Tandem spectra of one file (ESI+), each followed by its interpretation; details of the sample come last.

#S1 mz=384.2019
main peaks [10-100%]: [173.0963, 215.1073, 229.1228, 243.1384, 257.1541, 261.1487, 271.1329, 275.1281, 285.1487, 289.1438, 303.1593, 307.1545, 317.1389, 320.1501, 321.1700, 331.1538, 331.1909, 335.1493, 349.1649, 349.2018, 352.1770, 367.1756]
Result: Composition C19H30NO7+; not identified further. Estimated probability 1.00. Eluted at 6.8 min.

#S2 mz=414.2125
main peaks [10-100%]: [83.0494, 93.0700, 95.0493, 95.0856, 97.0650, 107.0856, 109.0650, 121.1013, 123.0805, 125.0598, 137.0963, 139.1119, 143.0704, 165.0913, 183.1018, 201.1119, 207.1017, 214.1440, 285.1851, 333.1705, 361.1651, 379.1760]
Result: Composition C20H32NO8+; not identified further. Estimated probability 1.00. Eluted at 6.8 min.

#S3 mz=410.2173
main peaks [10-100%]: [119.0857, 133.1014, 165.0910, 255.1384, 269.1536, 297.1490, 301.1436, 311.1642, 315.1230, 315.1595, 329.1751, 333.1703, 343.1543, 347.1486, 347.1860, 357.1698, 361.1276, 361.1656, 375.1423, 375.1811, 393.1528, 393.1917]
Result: Assigned ions: 393.1917 C21H29O7+, 375.1811 C21H27O6+. C21H32NO7+; most likely C21H28O7 as [M+NH4]+. No structure assigned. Estimated probability 0.97. Eluted at 6.8 min.

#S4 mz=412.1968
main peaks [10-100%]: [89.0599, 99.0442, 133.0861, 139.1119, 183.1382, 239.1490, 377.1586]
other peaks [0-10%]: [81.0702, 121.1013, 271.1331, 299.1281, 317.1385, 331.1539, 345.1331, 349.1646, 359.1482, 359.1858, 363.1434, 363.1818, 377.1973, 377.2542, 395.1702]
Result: Fragments: 183.1382 C11H19O2+, 133.0861 C6H13O3+, 89.0599 C4H9O2+. C20H30NO8+; most likely C20H26O8 as [M+NH4]+. No structure assigned. Estimated probability 0.98. Eluted at 6.8 min.

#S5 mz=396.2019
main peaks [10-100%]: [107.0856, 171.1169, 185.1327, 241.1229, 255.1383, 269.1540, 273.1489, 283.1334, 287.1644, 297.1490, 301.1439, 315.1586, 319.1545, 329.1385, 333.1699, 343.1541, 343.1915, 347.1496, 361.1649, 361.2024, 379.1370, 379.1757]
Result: Assigned ions: 379.1757 C20H27O7+, 361.1649 C20H25O6+, 333.1699 C19H25O5+. C20H30NO7+; most likely C20H26O7 as [M+NH4]+. No structure assigned. Estimated probability 0.97. Eluted at 6.8 min.

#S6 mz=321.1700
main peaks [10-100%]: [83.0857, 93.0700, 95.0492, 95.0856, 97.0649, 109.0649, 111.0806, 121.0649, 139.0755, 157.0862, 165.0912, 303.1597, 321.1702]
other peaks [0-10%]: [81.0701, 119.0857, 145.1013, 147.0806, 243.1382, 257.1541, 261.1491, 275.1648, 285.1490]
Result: Composition C18H25O5+; not identified further. Estimated probability 1.00. Eluted at 6.8 min.

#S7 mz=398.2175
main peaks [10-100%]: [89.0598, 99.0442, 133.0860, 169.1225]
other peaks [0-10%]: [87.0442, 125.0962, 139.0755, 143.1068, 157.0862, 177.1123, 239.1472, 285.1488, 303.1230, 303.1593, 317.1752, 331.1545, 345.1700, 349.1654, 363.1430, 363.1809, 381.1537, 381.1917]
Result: C20H32NO7+; most likely C20H28O7 as [M+NH4]+. No structure assigned. Estimated probability 0.86. Eluted at 6.8 min.

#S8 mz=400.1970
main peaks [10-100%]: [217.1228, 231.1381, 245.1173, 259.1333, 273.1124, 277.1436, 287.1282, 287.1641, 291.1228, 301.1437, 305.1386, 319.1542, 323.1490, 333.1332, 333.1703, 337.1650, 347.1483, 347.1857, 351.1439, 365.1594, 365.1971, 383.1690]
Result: Fragment formulas: 365.1594 C19H25O7+, 351.1439 C18H23O7+. C19H30NO8+; most likely C19H26O8 as [M+NH4]+. No structure assigned. Estimated probability 0.98. Eluted at 6.8 min.

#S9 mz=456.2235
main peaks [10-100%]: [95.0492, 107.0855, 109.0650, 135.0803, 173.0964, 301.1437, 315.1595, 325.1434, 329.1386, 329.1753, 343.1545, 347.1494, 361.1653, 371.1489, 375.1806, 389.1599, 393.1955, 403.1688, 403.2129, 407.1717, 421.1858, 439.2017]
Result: C22H34NO9+; most likely C22H30O9 as [M+NH4]+. No structure assigned. Estimated probability 0.95. Eluted at 6.9 min.

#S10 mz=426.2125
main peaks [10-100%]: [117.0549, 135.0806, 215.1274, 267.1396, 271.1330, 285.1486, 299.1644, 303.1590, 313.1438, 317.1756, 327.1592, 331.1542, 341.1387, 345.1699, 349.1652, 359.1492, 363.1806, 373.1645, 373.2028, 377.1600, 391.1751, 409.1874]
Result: C21H32NO8+; most likely C21H28O8 as [M+NH4]+. No structure assigned. Estimated probability 0.96. Eluted at 6.9 min.

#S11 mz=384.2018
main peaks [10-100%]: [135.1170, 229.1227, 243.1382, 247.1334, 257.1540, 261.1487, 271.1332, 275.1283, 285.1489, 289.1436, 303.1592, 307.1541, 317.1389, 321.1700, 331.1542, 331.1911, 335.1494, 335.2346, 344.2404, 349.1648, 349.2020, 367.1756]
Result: Main product ions: 367.1756 C19H27O7+, 349.1648 C19H25O6+, 307.1541 C17H23O5+. C19H30NO7+; most likely C19H26O7 as [M+NH4]+. No structure assigned. Estimated probability 0.95. Eluted at 6.9 min.

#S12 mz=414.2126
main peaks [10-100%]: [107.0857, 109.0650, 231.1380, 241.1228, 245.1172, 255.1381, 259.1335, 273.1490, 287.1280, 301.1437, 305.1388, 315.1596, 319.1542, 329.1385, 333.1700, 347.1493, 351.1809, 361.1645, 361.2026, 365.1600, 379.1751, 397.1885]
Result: C20H32NO8+; most likely C20H28O8 as [M+NH4]+. No structure assigned. Estimated probability 0.97. Eluted at 6.9 min.

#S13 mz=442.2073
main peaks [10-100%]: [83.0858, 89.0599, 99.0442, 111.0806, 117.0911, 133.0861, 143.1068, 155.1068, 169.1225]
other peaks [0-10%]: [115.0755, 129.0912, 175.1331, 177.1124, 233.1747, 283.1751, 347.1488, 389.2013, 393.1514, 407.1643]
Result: Fragment formulas: 143.1068 C8H15O2+, 111.0806 C7H11O+, 89.0599 C4H9O2+, 83.0858 C6H11+. C21H32NO9+; most likely C21H28O9 as [M+NH4]+. No structure assigned. Estimated probability 0.92. Eluted at 6.9 min.

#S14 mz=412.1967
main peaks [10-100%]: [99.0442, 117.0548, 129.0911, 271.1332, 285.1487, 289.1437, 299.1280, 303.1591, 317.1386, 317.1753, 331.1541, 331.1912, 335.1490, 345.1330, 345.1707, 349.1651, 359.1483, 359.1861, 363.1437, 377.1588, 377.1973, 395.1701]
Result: C20H30NO8+; most likely C20H26O8 as [M+NH4]+. No structure assigned. Estimated probability 0.96. Eluted at 6.9 min.

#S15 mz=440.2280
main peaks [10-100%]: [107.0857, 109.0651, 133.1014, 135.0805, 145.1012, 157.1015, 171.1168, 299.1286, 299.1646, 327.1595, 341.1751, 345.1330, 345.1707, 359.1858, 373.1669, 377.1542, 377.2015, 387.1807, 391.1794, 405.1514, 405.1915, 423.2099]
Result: C22H34NO8+; most likely C22H30O8 as [M+NH4]+. No structure assigned. Estimated probability 0.96. Eluted at 6.9 min.

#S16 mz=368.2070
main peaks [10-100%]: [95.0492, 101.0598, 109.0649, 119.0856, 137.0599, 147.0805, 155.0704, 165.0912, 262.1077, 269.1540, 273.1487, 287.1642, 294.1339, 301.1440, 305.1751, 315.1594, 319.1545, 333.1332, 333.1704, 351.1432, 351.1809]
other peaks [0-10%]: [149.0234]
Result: Peaks explained: 333.1704 C19H25O5+, 287.1642 C18H23O3+, 165.0912 C10H13O2+, 155.0704 C8H11O3+. C19H30NO6+; most likely C19H26O6 as [M+NH4]+. No structure assigned. Estimated probability 0.90. Eluted at 6.9 min.

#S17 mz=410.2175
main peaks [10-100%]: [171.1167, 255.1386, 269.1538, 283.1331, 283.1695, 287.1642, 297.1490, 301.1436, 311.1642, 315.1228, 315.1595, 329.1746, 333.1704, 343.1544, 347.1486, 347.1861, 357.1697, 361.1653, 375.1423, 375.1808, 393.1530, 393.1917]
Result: C21H32NO7+; most likely C21H28O7 as [M+NH4]+. No structure assigned. Estimated probability 0.98. Eluted at 7.0 min.

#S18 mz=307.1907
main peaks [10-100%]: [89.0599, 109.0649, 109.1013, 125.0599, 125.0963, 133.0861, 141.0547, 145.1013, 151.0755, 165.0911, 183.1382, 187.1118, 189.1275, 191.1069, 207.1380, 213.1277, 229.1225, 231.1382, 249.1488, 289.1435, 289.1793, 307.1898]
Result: Peaks explained: 249.1488 C15H21O3+, 231.1382 C15H19O2+, 207.1380 C13H19O2+, 189.1275 C13H17O+, 183.1382 C11H19O2+, 151.0755 C9H11O2+. Composition C18H27O4+; not identified further. Estimated probability 0.98. Eluted at 7.0 min.

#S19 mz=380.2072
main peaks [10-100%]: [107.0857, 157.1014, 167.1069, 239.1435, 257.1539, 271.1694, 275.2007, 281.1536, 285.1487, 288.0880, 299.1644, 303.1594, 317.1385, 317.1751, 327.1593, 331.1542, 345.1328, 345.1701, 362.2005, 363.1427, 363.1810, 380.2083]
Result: Fragments: 363.1810 C20H27O6+, 345.1701 C20H25O5+. Composition C20H30NO6+; not identified further. Estimated probability 1.00. Eluted at 7.0 min.

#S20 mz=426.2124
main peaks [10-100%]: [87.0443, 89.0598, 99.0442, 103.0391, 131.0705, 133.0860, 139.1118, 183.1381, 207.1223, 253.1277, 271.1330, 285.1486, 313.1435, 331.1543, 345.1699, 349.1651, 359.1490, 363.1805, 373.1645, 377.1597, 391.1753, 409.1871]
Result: C21H32NO8+; most likely C21H28O8 as [M+NH4]+. No structure assigned. Estimated probability 0.85. Eluted at 7.0 min.

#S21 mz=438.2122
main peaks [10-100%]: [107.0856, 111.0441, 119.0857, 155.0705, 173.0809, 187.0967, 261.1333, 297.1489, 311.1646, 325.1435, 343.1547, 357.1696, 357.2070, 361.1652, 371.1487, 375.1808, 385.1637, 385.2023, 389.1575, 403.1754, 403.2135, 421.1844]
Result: C22H32NO8+; most likely C22H28O8 as [M+NH4]+. No structure assigned. Estimated probability 0.97. Eluted at 7.0 min.

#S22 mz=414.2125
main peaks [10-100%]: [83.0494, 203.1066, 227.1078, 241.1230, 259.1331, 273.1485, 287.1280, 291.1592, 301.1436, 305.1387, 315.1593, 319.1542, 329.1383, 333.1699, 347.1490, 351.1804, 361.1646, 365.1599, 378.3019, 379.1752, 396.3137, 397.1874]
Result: C20H32NO8+; most likely C20H28O8 as [M+NH4]+. No structure assigned. Estimated probability 0.96. Eluted at 7.0 min.

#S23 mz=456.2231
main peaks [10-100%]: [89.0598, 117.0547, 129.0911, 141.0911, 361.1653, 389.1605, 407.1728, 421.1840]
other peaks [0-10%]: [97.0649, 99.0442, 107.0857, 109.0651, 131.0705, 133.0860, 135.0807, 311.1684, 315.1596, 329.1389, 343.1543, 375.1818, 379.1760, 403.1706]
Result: Fragment formulas: 141.0911 C8H13O2+, 129.0911 C7H13O2+, 117.0547 C5H9O3+, 89.0598 C4H9O2+. C22H34NO9+; most likely C22H30O9 as [M+NH4]+. No structure assigned. Estimated probability 0.96. Eluted at 7.0 min.

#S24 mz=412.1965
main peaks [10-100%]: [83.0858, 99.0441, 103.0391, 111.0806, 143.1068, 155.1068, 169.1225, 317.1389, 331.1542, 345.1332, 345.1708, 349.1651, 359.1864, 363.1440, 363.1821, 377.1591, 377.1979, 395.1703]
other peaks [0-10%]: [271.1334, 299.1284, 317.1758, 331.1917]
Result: C20H30NO8+; most likely C20H26O8 as [M+NH4]+. No structure assigned. Estimated probability 0.98. Eluted at 7.0 min.

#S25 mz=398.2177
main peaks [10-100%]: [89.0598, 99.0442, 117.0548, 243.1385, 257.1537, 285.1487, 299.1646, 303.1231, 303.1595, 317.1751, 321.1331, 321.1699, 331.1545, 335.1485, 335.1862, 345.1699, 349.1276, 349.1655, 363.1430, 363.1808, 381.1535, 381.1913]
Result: C20H32NO7+; most likely C20H28O7 as [M+NH4]+. No structure assigned. Estimated probability 0.97. Eluted at 7.0 min.

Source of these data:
Source given for the study: Ocean Environmental Samples
Acquired on: Q Exactive
Method: Q Exactive
Dataset: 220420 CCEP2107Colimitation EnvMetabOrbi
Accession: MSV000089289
